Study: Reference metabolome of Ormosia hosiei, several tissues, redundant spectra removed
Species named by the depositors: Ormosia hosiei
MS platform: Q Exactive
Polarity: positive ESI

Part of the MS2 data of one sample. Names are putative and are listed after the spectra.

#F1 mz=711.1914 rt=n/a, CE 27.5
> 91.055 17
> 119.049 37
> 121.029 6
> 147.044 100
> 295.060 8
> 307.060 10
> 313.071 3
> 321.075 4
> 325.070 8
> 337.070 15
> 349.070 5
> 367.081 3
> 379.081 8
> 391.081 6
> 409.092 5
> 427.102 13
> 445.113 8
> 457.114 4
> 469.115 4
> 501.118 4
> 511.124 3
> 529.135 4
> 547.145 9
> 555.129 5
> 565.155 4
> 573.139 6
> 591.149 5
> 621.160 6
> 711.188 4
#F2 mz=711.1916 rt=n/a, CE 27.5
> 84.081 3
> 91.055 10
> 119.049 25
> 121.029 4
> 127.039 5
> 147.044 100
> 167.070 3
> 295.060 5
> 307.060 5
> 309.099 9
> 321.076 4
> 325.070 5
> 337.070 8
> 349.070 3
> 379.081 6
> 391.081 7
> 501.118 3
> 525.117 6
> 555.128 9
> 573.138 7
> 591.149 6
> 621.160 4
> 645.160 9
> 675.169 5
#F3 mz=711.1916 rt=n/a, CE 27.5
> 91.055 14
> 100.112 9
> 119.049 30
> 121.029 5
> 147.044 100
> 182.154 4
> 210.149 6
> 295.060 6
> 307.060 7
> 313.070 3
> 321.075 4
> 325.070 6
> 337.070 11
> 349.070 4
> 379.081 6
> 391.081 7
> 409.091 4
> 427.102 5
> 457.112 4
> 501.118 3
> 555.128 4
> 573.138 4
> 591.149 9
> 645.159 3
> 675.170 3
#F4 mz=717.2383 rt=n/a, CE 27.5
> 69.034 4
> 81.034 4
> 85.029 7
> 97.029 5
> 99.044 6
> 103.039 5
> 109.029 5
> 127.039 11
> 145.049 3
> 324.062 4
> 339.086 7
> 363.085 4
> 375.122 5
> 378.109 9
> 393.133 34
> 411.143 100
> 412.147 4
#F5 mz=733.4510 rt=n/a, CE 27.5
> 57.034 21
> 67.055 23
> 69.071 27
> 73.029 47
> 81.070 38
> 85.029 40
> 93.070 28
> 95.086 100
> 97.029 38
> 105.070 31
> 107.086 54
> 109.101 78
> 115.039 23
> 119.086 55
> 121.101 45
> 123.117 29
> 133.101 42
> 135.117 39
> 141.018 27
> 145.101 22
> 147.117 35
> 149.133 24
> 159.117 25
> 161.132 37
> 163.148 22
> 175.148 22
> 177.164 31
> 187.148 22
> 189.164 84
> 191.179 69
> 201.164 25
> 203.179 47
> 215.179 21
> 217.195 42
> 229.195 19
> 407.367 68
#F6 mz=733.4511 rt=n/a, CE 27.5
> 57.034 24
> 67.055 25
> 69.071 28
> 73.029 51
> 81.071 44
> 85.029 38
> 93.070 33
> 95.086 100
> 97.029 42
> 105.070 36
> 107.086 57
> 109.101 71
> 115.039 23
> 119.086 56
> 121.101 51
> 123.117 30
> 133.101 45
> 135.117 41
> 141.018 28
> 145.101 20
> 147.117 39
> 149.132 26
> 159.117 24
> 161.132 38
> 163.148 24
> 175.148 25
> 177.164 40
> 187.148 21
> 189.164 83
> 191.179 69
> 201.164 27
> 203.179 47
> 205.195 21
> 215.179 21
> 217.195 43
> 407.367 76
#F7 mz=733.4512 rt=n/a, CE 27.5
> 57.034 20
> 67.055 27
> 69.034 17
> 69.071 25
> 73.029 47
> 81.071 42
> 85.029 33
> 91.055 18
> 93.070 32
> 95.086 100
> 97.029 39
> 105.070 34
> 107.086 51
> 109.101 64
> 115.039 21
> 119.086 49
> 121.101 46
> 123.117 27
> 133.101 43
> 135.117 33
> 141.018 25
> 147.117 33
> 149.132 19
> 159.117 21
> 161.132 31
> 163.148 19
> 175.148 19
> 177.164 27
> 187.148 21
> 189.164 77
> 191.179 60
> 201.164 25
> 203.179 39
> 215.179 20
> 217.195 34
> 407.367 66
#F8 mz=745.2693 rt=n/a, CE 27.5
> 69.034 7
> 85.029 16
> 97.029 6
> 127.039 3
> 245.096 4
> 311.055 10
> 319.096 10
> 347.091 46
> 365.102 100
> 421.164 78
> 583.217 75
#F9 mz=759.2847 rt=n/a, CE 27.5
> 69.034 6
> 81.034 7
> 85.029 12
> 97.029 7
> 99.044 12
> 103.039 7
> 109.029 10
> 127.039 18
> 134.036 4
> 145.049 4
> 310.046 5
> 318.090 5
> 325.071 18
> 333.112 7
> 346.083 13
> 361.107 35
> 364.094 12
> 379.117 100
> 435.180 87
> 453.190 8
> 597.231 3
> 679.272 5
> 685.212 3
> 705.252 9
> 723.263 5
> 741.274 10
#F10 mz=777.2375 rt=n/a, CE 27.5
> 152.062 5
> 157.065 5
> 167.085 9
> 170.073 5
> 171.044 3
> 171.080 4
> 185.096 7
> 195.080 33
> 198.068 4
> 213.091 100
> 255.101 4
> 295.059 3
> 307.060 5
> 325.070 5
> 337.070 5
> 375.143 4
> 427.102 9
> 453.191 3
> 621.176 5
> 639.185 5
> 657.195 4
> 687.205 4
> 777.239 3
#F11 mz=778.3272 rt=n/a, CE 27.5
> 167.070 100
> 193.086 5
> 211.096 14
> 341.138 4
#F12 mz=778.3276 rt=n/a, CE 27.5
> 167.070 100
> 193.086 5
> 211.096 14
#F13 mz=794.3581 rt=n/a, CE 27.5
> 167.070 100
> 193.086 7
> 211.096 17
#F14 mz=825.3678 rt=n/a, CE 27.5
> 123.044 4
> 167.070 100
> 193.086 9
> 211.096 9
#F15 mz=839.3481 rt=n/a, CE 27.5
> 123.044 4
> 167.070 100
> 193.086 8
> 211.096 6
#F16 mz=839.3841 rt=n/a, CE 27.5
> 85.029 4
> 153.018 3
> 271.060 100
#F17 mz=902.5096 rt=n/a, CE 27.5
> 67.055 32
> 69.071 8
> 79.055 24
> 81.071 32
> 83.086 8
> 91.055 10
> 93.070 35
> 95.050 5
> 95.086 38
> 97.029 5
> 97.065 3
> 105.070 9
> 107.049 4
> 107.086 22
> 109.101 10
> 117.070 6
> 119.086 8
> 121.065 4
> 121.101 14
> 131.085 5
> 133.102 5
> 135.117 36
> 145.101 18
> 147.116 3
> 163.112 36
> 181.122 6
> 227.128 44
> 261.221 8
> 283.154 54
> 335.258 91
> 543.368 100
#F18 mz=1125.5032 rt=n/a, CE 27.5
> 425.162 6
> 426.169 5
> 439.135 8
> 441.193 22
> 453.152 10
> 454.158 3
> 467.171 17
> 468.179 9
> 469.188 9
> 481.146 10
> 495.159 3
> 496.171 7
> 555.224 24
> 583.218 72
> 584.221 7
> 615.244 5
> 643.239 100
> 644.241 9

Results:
F1 (711.1914): C35H35O16+; most likely C35H34O16 as [M+H]+. No structure assigned.
Peak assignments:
711.188: C35H35O16+ (precursor)
621.160: C32H29O13+ loss of C3H6O3
591.149: C31H27O12+
573.139: C31H25O11+
547.145: C26H27O13+
529.135: C26H25O12+
501.118: C28H21O9+
445.113: C22H21O10+
427.102: C22H19O9+
409.092: C22H17O8+
391.081: C22H15O7+
379.081: C21H15O7+
349.070: C20H13O6+
337.070: C19H13O6+
325.070: C18H13O6+
307.060: C18H11O5+
295.060: C17H11O5+
147.044: C9H7O2+
121.029: C7H5O2+
119.049: C8H7O+
91.055: C7H7+
F2 (711.1916): C35H35O16+; most likely C35H34O16 as [M+H]+. No structure assigned. Class: Flavonoids.
Peak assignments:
675.169: C35H31O14+ loss of 2 H2O
645.160: C34H29O13+ loss of CH6O3
621.160: C32H29O13+ loss of C3H6O3
591.149: C31H27O12+
573.138: C31H25O11+
391.081: C22H15O7+
379.081: C21H15O7+
337.070: C19H13O6+
325.070: C18H13O6+
307.060: C18H11O5+
295.060: C17H11O5+
147.044: C9H7O2+
127.039: C6H7O3+
119.049: C8H7O+
91.055: C7H7+
F3 (711.1916): C35H35O16+; most likely C35H34O16 as [M+H]+. No structure assigned.
Peak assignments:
591.149: C31H27O12+
427.102: C22H19O9+
391.081: C22H15O7+
379.081: C21H15O7+
337.070: C19H13O6+
325.070: C18H13O6+
307.060: C18H11O5+
295.060: C17H11O5+
147.044: C9H7O2+
121.029: C7H5O2+
119.049: C8H7O+
91.055: C7H7+
F4 (717.2383): C35H41O16+; most likely C35H40O16 as [M+H]+. No structure assigned.
Peak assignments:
411.143: C23H23O7+
393.133: C23H21O6+
375.122: C23H19O5+
339.086: C19H15O6+
127.039: C6H7O3+
109.029: C6H5O2+
103.039: C4H7O3+
99.044: C5H7O2+
97.029: C5H5O2+
85.029: C4H5O2+
81.034: C5H5O+
F5 (733.4510): Ion formula C41H65O11+; adduct and structure open.
Peak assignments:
407.367: C30H47+
229.195: C17H25+
217.195: C16H25+
215.179: C16H23+
203.179: C15H23+
201.164: C15H21+
191.179: C14H23+
189.164: C14H21+
187.148: C14H19+
177.164: C13H21+
175.148: C13H19+
163.148: C12H19+
161.132: C12H17+
159.117: C12H15+
149.133: C11H17+
147.117: C11H15+
145.101: C11H13+
141.018: C6H5O4+
135.117: C10H15+
133.101: C10H13+
123.117: C9H15+
121.101: C9H13+
119.086: C9H11+
115.039: C5H7O3+
109.101: C8H13+
107.086: C8H11+
105.070: C8H9+
97.029: C5H5O2+
95.086: C7H11+
93.070: C7H9+
85.029: C4H5O2+
81.070: C6H9+
73.029: C3H5O2+
69.071: C5H9+
67.055: C5H7+
57.034: C3H5O+
F6 (733.4511): Ion formula C41H65O11+; adduct and structure open.
Peak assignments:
407.367: C30H47+
217.195: C16H25+
215.179: C16H23+
205.195: C15H25+
203.179: C15H23+
201.164: C15H21+
191.179: C14H23+
189.164: C14H21+
187.148: C14H19+
177.164: C13H21+
175.148: C13H19+
163.148: C12H19+
161.132: C12H17+
159.117: C12H15+
149.132: C11H17+
147.117: C11H15+
145.101: C11H13+
141.018: C6H5O4+
135.117: C10H15+
133.101: C10H13+
123.117: C9H15+
121.101: C9H13+
119.086: C9H11+
115.039: C5H7O3+
109.101: C8H13+
107.086: C8H11+
105.070: C8H9+
97.029: C5H5O2+
95.086: C7H11+
93.070: C7H9+
85.029: C4H5O2+
81.071: C6H9+
73.029: C3H5O2+
69.071: C5H9+
67.055: C5H7+
57.034: C3H5O+
F7 (733.4512): Ion formula C41H65O11+; adduct and structure open.
Peak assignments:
407.367: C30H47+
217.195: C16H25+
215.179: C16H23+
203.179: C15H23+
201.164: C15H21+
191.179: C14H23+
189.164: C14H21+
187.148: C14H19+
177.164: C13H21+
175.148: C13H19+
163.148: C12H19+
161.132: C12H17+
159.117: C12H15+
149.132: C11H17+
147.117: C11H15+
141.018: C6H5O4+
135.117: C10H15+
133.101: C10H13+
123.117: C9H15+
121.101: C9H13+
119.086: C9H11+
115.039: C5H7O3+
109.101: C8H13+
107.086: C8H11+
105.070: C8H9+
97.029: C5H5O2+
95.086: C7H11+
93.070: C7H9+
91.055: C7H7+
85.029: C4H5O2+
81.071: C6H9+
73.029: C3H5O2+
69.071: C5H9+
69.034: C4H5O+
67.055: C5H7+
57.034: C3H5O+
F8 (745.2693): C37H45O16+; most likely C37H44O16 as [M+H]+. No structure assigned.
Peak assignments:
583.217: C31H35O11+
421.164: C25H25O6+
365.102: C21H17O6+
347.091: C21H15O5+
319.096: C20H15O4+
311.055: C17H11O6+
97.029: C5H5O2+
85.029: C4H5O2+
69.034: C4H5O+
F9 (759.2847): C38H47O16+; most likely C38H46O16 as [M+H]+. No structure assigned. Class: Isoflavonoids.
Peak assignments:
741.274: C38H45O15+ loss of H2O
723.263: C38H43O14+ loss of 2 H2O
453.190: C26H29O7+
435.180: C26H27O6+
379.117: C22H19O6+
364.094: C21H16O6+•
361.107: C22H17O5+
346.083: C21H14O5+•
333.112: C21H17O4+
325.071: C18H13O6+
145.049: C6H9O4+
127.039: C6H7O3+
109.029: C6H5O2+
103.039: C4H7O3+
99.044: C5H7O2+
97.029: C5H5O2+
85.029: C4H5O2+
81.034: C5H5O+
69.034: C4H5O+
F10 (777.2375): No annotation.
F11 (778.3272): No confident match or formula.
F12 (778.3276): Unassigned.
F13 (794.3581): Unknown.
F14 (825.3678): No confident match or formula.
F15 (839.3481): No confident match or formula.
F16 (839.3841): No confident match or formula.
F17 (902.5096): C45H76NO17+; most likely C45H72O17 as [M+NH4]+. No structure assigned.
Peak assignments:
543.368: C33H51O6+
335.258: C21H35O3+
283.154: C15H23O5+
261.221: C18H29O+
227.128: C12H19O4+
181.122: C11H17O2+
163.112: C11H15O+
145.101: C11H13+
135.117: C10H15+
133.102: C10H13+
131.085: C10H11+
121.101: C9H13+
119.086: C9H11+
117.070: C9H9+
109.101: C8H13+
107.086: C8H11+
105.070: C8H9+
97.029: C5H5O2+
95.086: C7H11+
95.050: C6H7O+
93.070: C7H9+
91.055: C7H7+
83.086: C6H11+
81.071: C6H9+
79.055: C6H7+
69.071: C5H9+
67.055: C5H7+
F18 (1125.5032): Unassigned.
